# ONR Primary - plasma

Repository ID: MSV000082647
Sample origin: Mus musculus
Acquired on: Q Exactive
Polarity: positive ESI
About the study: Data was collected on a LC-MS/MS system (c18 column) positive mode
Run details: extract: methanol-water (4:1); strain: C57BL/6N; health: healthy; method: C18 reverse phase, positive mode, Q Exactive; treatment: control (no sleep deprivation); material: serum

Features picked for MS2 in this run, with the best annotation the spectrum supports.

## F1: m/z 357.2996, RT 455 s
55.055 14 C4H7+
57.070 47 C4H9+
67.055 41 C5H7+
69.070 42 C5H9+
71.086 40 C5H11+
79.054 8 C6H7+
81.070 82 C6H9+
83.086 50 C6H11+
85.101 32 C6H13+
93.070 22 C7H9+
95.085 100 C7H11+
97.065 19 C6H9O+
97.101 45 C7H13+
107.086 27 C8H11+
109.101 56 C8H13+
111.081 13 C7H11O+
111.117 17 C8H15+
121.101 45 C9H13+
123.117 28 C9H15+
125.096 19 C8H13O+
135.117 45 C10H15+
137.132 13 C10H17+
139.112 20 C9H15O+
149.132 33 C11H17+
153.127 14 C10H17O+
163.148 17 C12H19+
167.143 12 C11H19O+
177.163 14 C13H21+
181.158 9 C12H21O+
191.179 9 C14H23+
205.195 9
275.272 19
293.284 19 C20H37O+ (loss of CH2O2 + H2O)
303.267 20 C21H35O+ (loss of 3 H2O)
321.278 31 C21H37O2+ (loss of 2 H2O)
357.298 39 C21H41O4+ precursor
Which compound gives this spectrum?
Lipid MG 18:1 (C21H40O4, [M+H]+); chains and positions are not fixed. (p = 0.95)

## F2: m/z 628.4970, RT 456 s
55.055 2 C4H7+
57.070 34 C4H9+
59.049 4
67.055 6
69.070 7 C5H9+
71.086 38 C5H11+
73.065 8 C4H9O+
79.054 6
81.070 9
83.086 7 C6H11+
85.101 23 C6H13+
87.044 8 C4H7O2+
89.060 100 C4H9O2+
91.054 7
93.070 5
95.085 11
97.101 7 C7H13+
105.070 4
109.101 6
111.117 6 C8H15+
117.091 7 C6H13O2+
119.085 5
130.086 2
131.070 4 C6H11O3+
133.086 51 C6H13O3+
177.112 15 C8H17O4+
285.279 4 C18H37O2+
341.304 12
342.309 2
What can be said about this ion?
Level 3: related to the [M+NH4]+ ion of Polidocanol, CCCCCCCCCCCCOCCOCCOCCOCCOCCOCCOCCOCCOCCO, with +C2H4 (+28.0313 Da). (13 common, 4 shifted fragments) Likely C32H66O10, observed as [M+NH4]+. The link is tentative.

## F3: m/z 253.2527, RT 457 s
55.055 41 C4H7+
57.034 5 C3H5O+
57.070 70 C4H9+
67.055 42 C5H7+
69.070 76 C5H9+
71.049 47 C4H7O+
71.086 40 C5H11+
79.054 7 C6H7+
81.070 91 C6H9+
83.086 59 C6H11+
85.028 18
85.065 6 C5H9O+
85.101 25 C6H13+
93.070 8 C7H9+
95.086 100 C7H11+
96.089 5
97.065 7 C6H9O+
97.101 47 C7H13+
98.985 5
100.076 8
107.086 6 C8H11+
109.101 65 C8H13+
111.117 8 C8H15+
121.101 11 C9H13+
123.117 31 C9H15+
135.116 11 C10H15+
137.133 8 C10H17+
139.112 7 C9H15O+
149.132 21
163.149 9
177.164 7
187.129 5
219.210 18 C16H27+ (loss of CH6O)
235.205 5
237.222 7 C16H29O+ (loss of CH4)
253.252 95 C17H33O+ precursor
Which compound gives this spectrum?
Composition C17H33O+; not identified further. (p = 1.00)

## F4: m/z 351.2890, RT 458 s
55.055 26 C4H7+
57.070 20 C4H9+
62.060 5
67.054 62 C5H7+
69.070 53 C5H9+
71.086 8 C5H11+
79.054 25 C6H7+
81.070 92 C6H9+
83.086 49 C6H11+
85.101 7 C6H13+
91.054 9 C7H7+
93.070 57 C7H9+
95.086 94 C7H11+
97.065 17 C6H9O+
97.101 41 C7H13+
105.070 9 C8H9+
107.086 56 C8H11+
109.101 53 C8H13+
111.080 6 C7H11O+
111.117 21 C8H15+
119.085 8 C9H11+
121.101 100 C9H13+
123.117 28 C9H15+
131.085 8 C10H11+
133.101 23 C10H13+
135.117 46 C10H15+
147.117 22 C11H15+
149.133 30 C11H17+
161.132 18 C12H17+
163.148 6 C12H19+
175.148 15 C13H19+
315.270 8
333.242 5
333.277 32
335.295 21
351.288 7 C22H39O3+ precursor
Best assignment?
Composition C22H39O3+; not identified further. (p = 1.00)

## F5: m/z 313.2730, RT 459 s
55.055 6 C4H7+
57.034 22 C3H5O+
57.070 66 C4H9+
67.055 12 C5H7+
69.070 13 C5H9+
71.086 56 C5H11+
81.070 22 C6H9+
83.086 20 C6H11+
85.101 35 C6H13+
89.060 5
95.085 37 C7H11+
97.101 14 C7H13+
103.075 4 C5H11O2+
109.101 18 C8H13+
111.117 3 C8H15+
121.101 1
123.117 8 C9H15+
137.132 3 C10H17+
239.237 5 C16H31O+ (loss of C3H6O2)
248.900 3
257.247 8 C16H33O2+ (loss of C3H4O)
313.273 100 C19H37O3+ precursor
What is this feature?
Composition C19H37O3+; not identified further. Class: Glycerolipids. (p = 1.00)

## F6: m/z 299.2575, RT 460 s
55.055 6 C4H7+
57.070 15 C4H9+
67.055 9 C5H7+
69.070 12 C5H9+
71.049 20 C4H7O+
71.086 10 C5H11+
81.070 22 C6H9+
83.086 18 C6H11+
85.101 7 C6H13+
95.085 23 C7H11+
97.101 15 C7H13+
107.086 4
109.101 16 C8H13+
111.117 6 C8H15+
123.117 5 C9H15+
133.101 5 C10H13+
137.133 4
147.117 4
161.132 3
245.227 6 C18H29+ (loss of 3 H2O)
253.252 100 C17H33O+ (loss of CH2O2)
254.256 9
256.263 8
257.267 43
258.270 8
263.237 4
281.246 8
What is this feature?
Composition C18H35O3+; not identified further. (p = 1.00).
Structure candidates, most likely first: FA 18:1+1O, CCCCCCCCC1OC1CCCCCCCC(=O)O as [M+H]+, p=0.11 | 6,7-dihydroxyoctadecanoic acid, CCCCCCCCCCCC(O)C(O)CCCCC(=O)O as [M+H-H2O]+, p=0.04 | 2,12-dihydroxyoctadecanoic acid, CCCCCCC(O)CCCCCCCCCC(O)C(=O)O as [M+H-H2O]+, p=0.04 | not listed, p=0.81

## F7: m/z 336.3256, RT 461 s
55.055 30 C4H7+
57.070 35 C4H9+
67.055 54 C5H7+
69.070 67 C5H9+
71.086 23 C5H11+
81.070 96 C6H9+
83.086 74 C6H11+
85.101 12 C6H13+
91.054 12 C7H7+
93.070 25 C7H9+
95.085 100 C7H11+
97.065 13 C6H9O+
97.101 56 C7H13+
100.076 19 C5H10NO+
105.070 12 C8H9+
107.085 23 C8H11+
109.101 78 C8H13+
111.081 13 C7H11O+
111.117 21 C8H15+
114.091 18 C6H12NO+
119.086 18 C9H11+
121.101 39 C9H13+
123.117 38 C9H15+
128.107 11 C7H14NO+
133.101 26 C10H13+
135.117 32 C10H15+
137.132 23 C10H17+
147.117 23 C11H15+
149.132 19 C11H17+
151.149 11 C11H19+
161.132 21 C12H17+
175.148 15 C13H19+
301.289 40 C22H37+ (loss of H2O + NH3)
305.247 17
319.299 80 C22H39O+ (loss of NH3)
336.326 53 C22H42NO+ precursor
What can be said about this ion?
Composition C22H42NO+; not identified further. (p = 0.99)

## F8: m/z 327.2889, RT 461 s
55.055 17 C4H7+
57.070 27 C4H9+
67.055 24 C5H7+
69.070 43 C5H9+
71.050 3
71.086 14 C5H11+
79.055 5 C6H7+
81.070 65 C6H9+
83.086 62 C6H11+
85.101 6 C6H13+
95.086 100 C7H11+
97.101 53 C7H13+
105.070 3
107.085 7 C8H11+
109.101 70 C8H13+
111.117 34 C8H15+
119.085 4 C9H11+
121.101 6 C9H13+
123.117 30 C9H15+
125.133 5 C9H17+
133.101 5 C10H13+
135.117 14 C10H15+
137.133 16 C10H17+
147.116 4 C11H15+
149.133 7 C11H17+
151.148 4 C11H19+
153.918 4
177.163 4
179.178 3
186.222 12
263.274 4 C19H35+ (loss of CH2O2 + H2O)
273.257 6 C20H33+ (loss of 3 H2O)
284.772 4
286.311 6
290.821 3
291.267 7 C20H35O+ (loss of 2 H2O)
What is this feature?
Composition C20H39O3+; not identified further. (p = 0.99)

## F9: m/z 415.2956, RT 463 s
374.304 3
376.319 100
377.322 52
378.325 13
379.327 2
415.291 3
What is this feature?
No confident match or formula.

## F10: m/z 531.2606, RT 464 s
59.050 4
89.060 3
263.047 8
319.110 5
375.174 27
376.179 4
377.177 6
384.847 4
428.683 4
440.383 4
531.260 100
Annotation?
Unknown.

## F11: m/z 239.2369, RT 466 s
55.055 18 C4H7+
57.070 100 C4H9+
58.074 3
67.055 39 C5H7+
69.070 37 C5H9+
71.086 71 C5H11+
81.070 50 C6H9+
83.086 52 C6H11+
85.065 5 C5H9O+
85.101 37 C6H13+
86.060 3
89.060 3
93.070 6 C7H9+
95.085 83 C7H11+
97.065 5 C6H9O+
97.101 26 C7H13+
99.081 4
100.076 6
107.085 6 C8H11+
109.101 35 C8H13+
111.080 3
111.117 8 C8H15+
114.091 8
121.101 7 C9H13+
123.117 13 C9H15+
125.096 4 C8H13O+
128.107 4
135.117 8
137.132 4 C10H17+
149.132 7
156.050 3
163.148 3
198.185 9
205.196 14 C15H25+ (loss of CH6O)
223.206 11 C15H27O+ (loss of CH4)
What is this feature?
Composition C16H31O+; not identified further. Class: Fatty Acyls. (p = 1.00)

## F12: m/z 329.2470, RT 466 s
67.055 11 C5H7+
79.054 8 C6H7+
81.070 20 C6H9+
91.054 11 C7H7+
93.070 17 C7H9+
95.085 15 C7H11+
105.070 11 C8H9+
107.085 13 C8H11+
109.101 12 C8H13+
117.070 8 C9H9+
119.085 16 C9H11+
121.101 19 C9H13+
123.117 7 C9H15+
131.085 17 C10H11+
133.101 18 C10H13+
135.117 12 C10H15+
145.101 15 C11H13+
147.117 14 C11H15+
149.132 9 C11H17+
159.117 11 C12H15+
161.132 15 C12H17+
163.148 10 C12H19+
171.117 6 C13H15+
173.132 12 C13H17+
175.148 14 C13H19+
187.148 11 C14H19+
189.164 5 C14H21+
193.122 5 C12H17O2+
201.164 9 C15H21+
207.138 7 C13H19O2+
215.180 9 C16H23+
247.169 6 C16H23O2+ (loss of C6H10)
269.226 8 C20H29+ (loss of C2H4O2)
293.226 6 C22H29+ (loss of 2 H2O)
311.236 8 C22H31O+ (loss of H2O)
329.247 100 C22H33O2+ precursor
Annotation?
Composition C22H33O2+; not identified further. (p = 1.00)
